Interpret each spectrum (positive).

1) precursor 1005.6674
135.0799	3
163.1500	8
173.1289	5
175.1449	15
177.1614	5
187.1447	4
189.1260	9	C13H17O+
189.1611	10
191.1410	10
191.1770	6
201.1649	4
203.1773	37
204.1804	4
207.1384	5	C13H19O2+
213.1647	3
217.1633	4
219.1375	4
249.1843	4	C16H25O2+
357.1424	5
375.3104	3
393.3133	13	C28H41O+
394.3178	3
395.3285	12	C28H43O+
396.3350	3
411.3268	14	C28H43O2+
412.3260	5
421.3246	3
423.3267	8	C29H43O2+
439.3222	38	C29H43O3+
440.3255	7
457.3312	100	C29H45O4+
458.3330	31
467.3179	3
485.3278	12	C30H45O5+
503.3311	33	C37H43O+
504.3368	14
Assignment: Ion formula C60H93O12+; adduct and structure open. RT 5.2 min.
Candidates for C30H46O6 [2M+H]+, with the chance of each: Medicagenic acid, CC1(C)CCC2(C(=O)O)CCC3(C)C(=CCC4C5(C)CC(O)C(O)C(C)(C(=O)O)C5CCC43C)C2C1 0.30; none of these 0.70

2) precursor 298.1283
89.0566	8
120.0784	23
130.0668	9
131.0564	29
132.0804	17	C9H10N+
136.0615	11
140.0679	8
144.0788	24
150.0242	10
150.0569	10
152.0558	8	C4H10NO5+
153.0680	14
162.0892	25
165.1108	12
166.0839	15
176.0695	12	C10H10NO2+
187.8460	8
198.0862	8
214.0892	9
221.0854	9
222.0423	8
224.1113	8
226.9455	9
234.1099	45
236.0926	9	C12H14NO4+ loss of C2H6O2
237.0851	8
252.1229	26	C13H18NO4+ loss of CH2O2
261.0241	9
262.1084	51	C14H16NO4+ loss of 2 H2O
263.1060	8
279.1343	10
280.1166	100	C14H18NO5+ loss of H2O
281.1186	30
282.1131	8
294.1230	9
298.1239	48
Assignment: Likely formula C14H19NO6 ([M+H]+, ion C14H20NO6+). RT 0.7 min.

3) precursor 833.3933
81.0319	3	C3H6NaO+
131.0842	3	C10H11+
173.0411	24	C5H10NaO5+
177.1603	4
189.1310	3
199.0162	4
207.1139	3
287.1593	3	C16H24NaO3+
291.1886	2
331.0623	45	C11H16NaO10+
332.0642	8
341.2645	3	C18H38NaO4+
361.2994	3
370.2263	2
396.2054	3
396.3275	3
421.3120	2
422.3080	3
427.7559	3
434.1938	3
437.1167	3
441.2152	3
457.3310	6	C29H45O4+
458.3372	17
459.3417	3
482.3373	4
482.4542	3
525.3148	3	C30H46NaO6+
526.3202	5
548.2579	3
644.0604	3
677.3501	3
732.6873	3
829.9044	4
830.4443	4
833.3964	100	precursor
Assignment: Likely formula C41H62O16 ([M+Na]+, ion C41H62NaO16+). RT 4.6 min.

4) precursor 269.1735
79.0539	3	C6H7+
81.0696	2	C6H9+
97.0635	4
107.0855	5	C8H11+
109.1007	4	C8H13+
111.0772	3
113.0593	3	C6H9O2+
115.0764	3
121.1004	3	C9H13+
133.1000	5	C10H13+
145.1009	3	C11H13+
149.0924	3
151.0945	3
151.1111	4	C10H15O+
161.1292	2
163.1476	4	C12H19+
173.1313	5	C13H17+ loss of C2H8O4
175.1061	3
179.1034	6
187.1489	5	C14H19+ loss of CH6O4
191.1427	11	C13H19O+ loss of C2H6O3
193.1220	11	C12H17O2+ loss of C3H8O2
194.1198	2
197.1320	2	C15H17+ loss of H8O4
203.1426	4	C14H19O+ loss of CH6O3
205.1584	4	C14H21O+ loss of CH2O2 + H2O
207.1347	2
215.1427	6	C15H19O+ loss of 3 H2O
221.1530	2	C14H21O2+ loss of CH4O2
223.1681	7	C14H23O2+ loss of CH2O2
233.1540	12	C15H21O2+ loss of 2 H2O
234.1499	3
251.1059	3
251.1621	18	C15H23O3+ loss of H2O
252.1595	3
269.1746	100	precursor
Assignment: Ion formula C15H25O4+; adduct and structure open. RT 2.4 min.

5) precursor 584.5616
81.0693	5	C6H9+
89.0532	2
128.1055	2
135.1177	2
137.0437	3
167.1390	2
245.2392	3
250.2172	2	C16H28NO+
254.2833	2	C17H36N+
266.2835	5	C18H36N+
268.2964	2
280.2986	7	C19H38N+
282.2999	3
284.2770	2
297.2473	2
298.3096	18	C19H40NO+
299.3051	9
313.2760	2
316.3154	5
317.3209	3	C23H41+
324.2714	2
327.2320	2
514.3935	2
530.5311	3	C36H68NO+ loss of 3 H2O
548.5440	4
549.5430	6
566.4180	2
566.4918	3
566.5491	37	C36H72NO3+ loss of H2O
567.4602	2
567.5562	15
568.5712	3
582.3682	6
582.6350	2
582.8696	4
584.5616	100	precursor
Assignment: Ion formula C36H74NO4+; adduct and structure open. RT 9.9 min.

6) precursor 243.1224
89.0579	3
93.0737	3
109.0955	3
119.0845	37	C9H11+
120.0931	4
120.8611	4
122.1028	3
123.0277	3
129.0674	3
130.1013	4
131.0845	3
133.1009	17	C10H13+
135.1180	4
137.0952	25	C9H13O+
143.0719	3
147.0798	6	C10H11O+ loss of C2H8O4
151.1069	4
161.0947	45	C11H13O+ loss of CH6O4
165.0892	49
166.0910	7
167.0573	4
170.0258	3
179.1053	100	C11H15O2+ loss of CH2O2 + H2O
180.1092	5
189.0887	12
190.0951	3
193.0667	6
197.1141	10
198.0832	4
207.1008	23	C12H15O3+ loss of 2 H2O
208.1017	5
223.0820	6
225.1110	56	C12H17O4+ loss of H2O
226.1142	9
241.1261	3
243.1207	10	precursor
Assignment: Likely formula C12H18O5 ([M+H]+, ion C12H19O5+). RT 2.7 min.
Candidates for C12H18O5 [M+H]+, with the chance of each: O=C(O)CCC12CCCCC1(O)OC(=O)CC2 0.10; O=C(O)CCC1(CCC(=O)O)CCCCC1=O 0.09; O=C(O)CCCCC1C(=O)CCC1CC(=O)O (in silico) 0.07; CC1CCC(CC(=O)O)C(CCC(=O)O)C1=O 0.05; 3-[3-(2-carboxyethyl)-2-oxocyclohexyl]propanoic acid, O=C(O)CCC1CCCC(CCC(=O)O)C1=O 0.04; none of these 0.65

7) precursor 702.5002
87.0436	4
89.0592	20	C4H9O2+
121.0642	5	C8H9O+
131.0692	3
133.0853	22	C6H13O3+
177.1113	16	C8H17O4+
199.1228	3
221.1374	8	C10H21O5+
227.1996	100	C14H27O2+
228.2030	16
243.1504	5
247.2039	5	C17H27O+
265.1611	4
291.2313	7	C19H31O2+
685.4745	13	C34H69O13+ loss of NH3
686.4763	4
691.9555	6
692.4538	5
694.4280	6
694.9365	5
700.4695	21
700.9702	19
702.5007	88	precursor
Assignment: Likely formula C34H68O13 ([M+NH4]+, ion C34H72NO13+). RT 6.2 min.
Candidates for C34H68O13 [M+NH4]+, with the chance of each: CCCCCCCCCCCC(=O)OCCOCCOCCOCCOCCOCCOCCOCCOCCOCCOCCO 0.44; none of these 0.56

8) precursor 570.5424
83.0835	6
85.1005	3	C6H13+
109.0133	2
117.0876	2
167.1167	2
196.0677	2
212.1618	2
237.1885	3
254.2694	3
266.2824	7	C18H36N+
267.2918	2
268.2611	9
268.2975	6	C18H38N+
273.2792	2	C17H37O2+
280.3006	9	C19H38N+
281.3015	5
283.3333	2
284.2917	17
285.2984	5
298.3094	19	C19H40NO+
299.3194	3
302.3102	4
316.3217	6	C19H42NO2+
534.5234	23	C35H68NO2+ loss of 2 H2O
535.5292	6
546.9431	2
550.5198	5
552.4133	3
552.5351	55	C35H70NO3+ loss of H2O
553.3778	2
553.5374	21
554.5500	4
554.7664	3
568.3422	3
568.5414	5
570.5457	100
Assignment: [M+H]+ of Cer 35:0;O3, C35H71NO4. RT 9.7 min.

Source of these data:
Organism: Homo sapiens
Mass spectrometer: maXis
Study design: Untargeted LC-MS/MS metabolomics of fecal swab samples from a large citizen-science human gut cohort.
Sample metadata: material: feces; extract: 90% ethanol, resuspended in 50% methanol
Data set: AmericanGut3K dataset
Keywords: Fecal
